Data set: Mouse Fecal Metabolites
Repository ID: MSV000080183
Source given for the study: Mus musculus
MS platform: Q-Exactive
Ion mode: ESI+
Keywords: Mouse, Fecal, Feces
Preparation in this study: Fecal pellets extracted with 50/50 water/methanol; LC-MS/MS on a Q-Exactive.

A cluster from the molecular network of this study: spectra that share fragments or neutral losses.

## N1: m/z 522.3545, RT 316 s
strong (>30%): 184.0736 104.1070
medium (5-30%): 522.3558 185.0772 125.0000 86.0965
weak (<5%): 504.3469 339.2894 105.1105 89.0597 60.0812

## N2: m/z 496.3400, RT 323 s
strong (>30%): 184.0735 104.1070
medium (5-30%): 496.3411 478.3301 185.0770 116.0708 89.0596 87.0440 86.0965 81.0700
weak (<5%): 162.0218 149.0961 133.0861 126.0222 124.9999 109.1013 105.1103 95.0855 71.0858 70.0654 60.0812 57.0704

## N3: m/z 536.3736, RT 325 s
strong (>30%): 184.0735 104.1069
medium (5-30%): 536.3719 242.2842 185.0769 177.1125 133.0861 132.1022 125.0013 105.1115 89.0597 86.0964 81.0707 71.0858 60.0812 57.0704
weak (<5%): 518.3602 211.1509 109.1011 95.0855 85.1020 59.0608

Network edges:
N1 - N2: 26.0145 (+C2H2)
N3 - N1: 14.0191 (+CH2)

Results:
N1: Fragments are those of a lysophosphatidylcholine. Mass fits LPC 18:1, C26H52NO7P, as [M+H]+.
N2: lysophosphatidylcholine; LPC 16:0; C24H50NO7P; [M+H]+. The spectrum gives chain length, not branching or attachment site.
N3: Fragments: 184.0735 C5H15NO4P+, 104.1069 C5H14NO+, 86.0964 C5H12N+. lysophosphatidylcholine; LPC 19:1; C27H54NO7P; [M+H]+.
